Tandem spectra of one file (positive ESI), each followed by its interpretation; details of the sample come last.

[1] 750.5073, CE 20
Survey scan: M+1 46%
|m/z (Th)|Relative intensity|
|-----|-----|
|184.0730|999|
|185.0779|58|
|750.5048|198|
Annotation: Ion C42H73NO8P+, likely [M+H]+ of C42H72NO8P; structure open. Likely class: Glycerophospholipids. It comes off at 3.3 min.
Peaks: 184.0730 C5H15NO4P+; 750.5048 precursor

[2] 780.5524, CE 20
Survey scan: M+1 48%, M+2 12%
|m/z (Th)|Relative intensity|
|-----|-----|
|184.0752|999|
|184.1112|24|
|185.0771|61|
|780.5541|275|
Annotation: [M+H]+ of PC 36:5, C44H78NO8P (rule-based lipid annotation). Sum composition; the individual chains are not resolved. It comes off at 3.8 min.
Peaks: 184.0752 C12H10NO+; 780.5541 precursor

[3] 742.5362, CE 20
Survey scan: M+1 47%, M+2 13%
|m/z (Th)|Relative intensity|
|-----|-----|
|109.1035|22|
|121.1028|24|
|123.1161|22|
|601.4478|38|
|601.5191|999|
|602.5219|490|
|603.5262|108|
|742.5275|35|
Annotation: PE 36:3, C41H76NO8P, [M+H]+; phosphatidylethanolamine by its class-specific fragments. It comes off at 4.4 min.
Peaks: 601.5191 C39H69O4+

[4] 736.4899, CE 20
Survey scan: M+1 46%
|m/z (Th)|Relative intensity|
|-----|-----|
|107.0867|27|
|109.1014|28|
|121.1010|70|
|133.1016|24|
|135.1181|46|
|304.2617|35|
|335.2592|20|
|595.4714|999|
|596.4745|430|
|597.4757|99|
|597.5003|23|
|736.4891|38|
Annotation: Level 3: PE 36:6 | C41H70NO8P | [M+H]+. It comes off at 3.7 min.
Peaks: 595.4714 C39H63O4+; 736.4891 precursor

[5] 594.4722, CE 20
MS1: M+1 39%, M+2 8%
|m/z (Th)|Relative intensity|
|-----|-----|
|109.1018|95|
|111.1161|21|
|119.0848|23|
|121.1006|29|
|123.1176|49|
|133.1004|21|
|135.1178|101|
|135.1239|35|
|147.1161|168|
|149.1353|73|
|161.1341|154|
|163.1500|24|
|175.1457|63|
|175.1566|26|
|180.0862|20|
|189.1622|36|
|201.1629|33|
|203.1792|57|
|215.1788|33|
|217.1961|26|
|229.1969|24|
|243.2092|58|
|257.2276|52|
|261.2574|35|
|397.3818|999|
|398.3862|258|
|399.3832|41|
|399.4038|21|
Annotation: Formula C35H60O6, ion [M+NH4]+. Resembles Daucosterol (CCC(CCC(C)C1CCC2C3CC=C4CC(OC5OC(CO)C(O)C(O)C5O)CCC4(C)C3CCC12C)C(C)C) but not peak for peak; possibly an isomer. Class: Lipids and lipid-like molecules > Steroids and steroid derivatives. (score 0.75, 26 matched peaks). It comes off at 3.4 min.
Peaks: 109.1018 C8H13+; 111.1161 C8H15+; 119.0848 C9H11+; 123.1176 C9H15+; 133.1004 C10H13+; 180.0862 C6H14NO5+; 189.1622 C14H21+; 217.1961 C16H25+; 243.2092 C18H27+; 257.2276 C19H29+; 397.3818 C29H49+; 399.3832 C25H51O3+

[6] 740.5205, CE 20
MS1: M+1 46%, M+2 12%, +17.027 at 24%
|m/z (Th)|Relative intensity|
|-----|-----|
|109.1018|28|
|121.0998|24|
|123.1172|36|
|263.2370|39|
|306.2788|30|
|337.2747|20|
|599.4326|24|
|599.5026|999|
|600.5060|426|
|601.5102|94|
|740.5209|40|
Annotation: Fragments are those of a phosphatidylethanolamine. Mass fits PE 36:4, C41H74NO8P, as [M+H]+. Only the total of carbons and double bonds is known. It comes off at 4.1 min.
Peaks: 599.5026 C39H67O4+; 740.5209 precursor

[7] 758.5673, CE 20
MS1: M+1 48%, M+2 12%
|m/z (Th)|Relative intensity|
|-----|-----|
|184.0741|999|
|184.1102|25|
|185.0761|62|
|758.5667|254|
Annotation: phosphatidylcholine; PC 34:2; C42H80NO8P; [M+H]+. It comes off at 4.1 min.

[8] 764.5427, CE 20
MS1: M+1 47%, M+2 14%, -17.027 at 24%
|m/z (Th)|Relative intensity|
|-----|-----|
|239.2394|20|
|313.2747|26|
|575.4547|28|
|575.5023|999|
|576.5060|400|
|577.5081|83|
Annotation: Lipid: PG 34:2 (C40H75O10P, [M+NH4]+). It comes off at 3.9 min.
Peaks: 575.5023 C37H67O4+

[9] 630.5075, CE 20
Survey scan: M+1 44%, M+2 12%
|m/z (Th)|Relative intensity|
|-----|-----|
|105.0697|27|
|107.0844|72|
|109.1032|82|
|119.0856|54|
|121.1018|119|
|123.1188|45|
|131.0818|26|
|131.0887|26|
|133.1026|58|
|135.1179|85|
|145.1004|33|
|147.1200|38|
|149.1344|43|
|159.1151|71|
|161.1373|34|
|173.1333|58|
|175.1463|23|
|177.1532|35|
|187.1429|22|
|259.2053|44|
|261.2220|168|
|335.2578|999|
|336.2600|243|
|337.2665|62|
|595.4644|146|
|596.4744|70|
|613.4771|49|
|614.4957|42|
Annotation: [M+NH4]+ of DG 18:3_18:3, C39H64O5; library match, given at the level the spectrum supports. Belongs to diacylglycerol. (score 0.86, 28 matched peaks). It comes off at 4.3 min.
Peaks: 105.0697 C8H9+; 107.0844 C8H11+; 119.0856 C9H11+; 145.1004 C11H13+; 173.1333 C13H17+; 259.2053 C18H27O+; 261.2220 C18H29O+; 335.2578 C21H35O3+; 613.4771 C39H65O5+ loss of NH3

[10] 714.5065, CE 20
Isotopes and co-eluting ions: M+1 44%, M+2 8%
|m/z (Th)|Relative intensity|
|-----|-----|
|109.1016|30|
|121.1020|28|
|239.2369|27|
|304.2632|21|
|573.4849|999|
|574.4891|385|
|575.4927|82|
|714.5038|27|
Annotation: [M+H]+ of PE 34:3, C39H72NO8P (rule-based lipid annotation). Sum composition; the individual chains are not resolved. It comes off at 4.0 min.
Peaks: 573.4849 C37H65O4+; 714.5038 precursor

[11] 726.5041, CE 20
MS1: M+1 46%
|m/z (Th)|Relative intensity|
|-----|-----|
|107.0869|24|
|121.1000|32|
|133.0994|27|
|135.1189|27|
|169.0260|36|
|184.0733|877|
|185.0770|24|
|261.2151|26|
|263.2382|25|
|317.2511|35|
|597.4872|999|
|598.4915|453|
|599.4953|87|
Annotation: The ion is C40H73NO8P+. Likely class: Glycerophospholipids. It comes off at 3.7 min.
Peaks: 184.0733 C5H15NO4P+

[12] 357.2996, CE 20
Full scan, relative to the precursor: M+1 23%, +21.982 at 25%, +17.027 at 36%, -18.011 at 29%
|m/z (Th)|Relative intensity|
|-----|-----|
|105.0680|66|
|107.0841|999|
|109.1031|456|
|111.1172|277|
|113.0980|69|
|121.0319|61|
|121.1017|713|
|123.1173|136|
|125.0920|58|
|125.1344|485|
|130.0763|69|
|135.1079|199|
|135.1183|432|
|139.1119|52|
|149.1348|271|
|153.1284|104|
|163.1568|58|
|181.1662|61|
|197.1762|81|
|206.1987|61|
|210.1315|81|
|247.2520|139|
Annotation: The ion is C21H41O4+. It comes off at 2.6 min.
Peaks: 107.0841 C8H11+; 111.1172 C8H15+; 123.1173 C9H15+; 139.1119 C9H15O+; 153.1284 C10H17O+

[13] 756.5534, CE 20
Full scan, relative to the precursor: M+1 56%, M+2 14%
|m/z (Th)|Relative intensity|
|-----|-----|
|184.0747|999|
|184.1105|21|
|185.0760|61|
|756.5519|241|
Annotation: [M+H]+ of PC 34:3, C42H78NO8P (rule-based lipid annotation). Sum composition; the individual chains are not resolved. It comes off at 3.9 min.
Peaks: 184.0747 C12H10NO+; 756.5519 precursor

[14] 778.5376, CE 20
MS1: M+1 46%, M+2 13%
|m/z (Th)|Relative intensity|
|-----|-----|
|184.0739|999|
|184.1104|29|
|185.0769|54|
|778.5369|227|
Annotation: Level 3: PC 36:6 | C44H76NO8P | [M+H]+. It comes off at 3.6 min.
Peaks: 184.0739 C5H15NO4P+; 778.5369 precursor

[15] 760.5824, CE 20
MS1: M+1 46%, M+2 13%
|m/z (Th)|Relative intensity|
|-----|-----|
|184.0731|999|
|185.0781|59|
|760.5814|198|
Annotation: Ion C42H83NO8P+, likely [M+H]+ of C42H82NO8P; structure open. Likely class: Glycerophospholipids. It comes off at 4.4 min.
Peaks: 184.0731 C5H15NO4P+; 760.5814 precursor

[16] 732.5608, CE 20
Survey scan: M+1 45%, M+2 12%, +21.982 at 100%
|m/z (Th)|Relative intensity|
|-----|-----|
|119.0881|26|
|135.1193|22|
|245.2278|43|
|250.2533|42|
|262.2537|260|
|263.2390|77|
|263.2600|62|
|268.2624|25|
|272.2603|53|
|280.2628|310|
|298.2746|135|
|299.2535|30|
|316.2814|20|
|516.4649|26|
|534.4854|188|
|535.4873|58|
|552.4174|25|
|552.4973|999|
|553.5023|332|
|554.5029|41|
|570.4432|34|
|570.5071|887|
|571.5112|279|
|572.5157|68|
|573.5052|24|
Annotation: Ion C40H78NO10+, likely [M+H]+ of C40H77NO10; structure open. Likely class: Sphingolipids. It comes off at 3.7 min.
Peaks: 245.2278 C18H29+; 250.2533 C17H32N+; 262.2537 C18H32N+; 272.2603 C16H34NO2+; 280.2628 C18H34NO+; 298.2746 C18H36NO2+; 534.4854 C34H64NO3+; 552.4973 C34H66NO4+; 570.5071 C34H68NO5+

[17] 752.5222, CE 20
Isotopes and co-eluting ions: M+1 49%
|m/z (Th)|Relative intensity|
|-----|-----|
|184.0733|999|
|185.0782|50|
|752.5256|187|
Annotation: Lipid PC 34:5 (C42H74NO8P, [M+H]+); chains and positions are not fixed. It comes off at 3.5 min.
Peaks: 184.0733 C5H15NO4P+; 752.5256 precursor

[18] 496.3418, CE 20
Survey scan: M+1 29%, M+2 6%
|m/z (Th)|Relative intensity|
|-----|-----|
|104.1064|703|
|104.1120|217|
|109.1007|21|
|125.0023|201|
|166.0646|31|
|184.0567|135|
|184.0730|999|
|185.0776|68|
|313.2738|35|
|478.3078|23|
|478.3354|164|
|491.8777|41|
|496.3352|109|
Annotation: [M+H]+ of LPC 16:0, C24H50NO7P (rule-based lipid annotation). Branching and the place of the chain on the backbone are not determined. It comes off at 1.9 min.
Peaks: 104.1064 C5H14NO+; 184.0730 C5H15NO4P+; 496.3352 precursor

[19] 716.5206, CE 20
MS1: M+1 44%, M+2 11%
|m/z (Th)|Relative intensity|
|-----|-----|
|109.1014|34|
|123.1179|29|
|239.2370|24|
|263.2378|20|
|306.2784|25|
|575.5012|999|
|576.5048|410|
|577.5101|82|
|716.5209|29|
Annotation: PE 34:2, C39H74NO8P, [M+H]+; phosphatidylethanolamine by its class-specific fragments. It comes off at 4.2 min.
Peaks: 575.5012 C37H67O4+; 716.5209 precursor

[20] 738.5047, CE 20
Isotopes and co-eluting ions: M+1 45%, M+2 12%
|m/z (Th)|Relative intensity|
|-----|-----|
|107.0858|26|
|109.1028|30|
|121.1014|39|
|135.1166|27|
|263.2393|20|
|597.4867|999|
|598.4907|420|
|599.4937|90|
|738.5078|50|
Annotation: PE 36:5, C41H72NO8P, [M+H]+; phosphatidylethanolamine by its class-specific fragments. It comes off at 3.8 min.
Peaks: 597.4867 C39H65O4+; 738.5078 precursor

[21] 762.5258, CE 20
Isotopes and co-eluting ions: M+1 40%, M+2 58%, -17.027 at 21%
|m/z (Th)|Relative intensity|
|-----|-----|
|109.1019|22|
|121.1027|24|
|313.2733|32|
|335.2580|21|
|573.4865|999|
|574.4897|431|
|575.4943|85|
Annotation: PG 34:3, C40H73O10P, [M+NH4]+; phosphatidylglycerol (or its isomer BMP) by its class-specific fragments. It comes off at 3.7 min.
Peaks: 573.4865 C37H65O4+

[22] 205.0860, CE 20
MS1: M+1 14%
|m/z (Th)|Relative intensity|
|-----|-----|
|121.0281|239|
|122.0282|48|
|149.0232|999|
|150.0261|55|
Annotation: The ion is C12H13O3+. It comes off at 1.3 min.
Peaks: 121.0281 C7H5O2+ loss of C5H8O; 149.0232 C8H5O3+ loss of C4H8
Ranked candidates for C12H14O4 [M+H-H2O]+: Monobutyl phthalate, CCCCOC(=O)c1ccccc1C(=O)O 0.42; other 0.58

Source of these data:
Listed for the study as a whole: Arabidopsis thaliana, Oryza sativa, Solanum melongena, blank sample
Acquired on: Waters XEVO-G2QTOF
Project: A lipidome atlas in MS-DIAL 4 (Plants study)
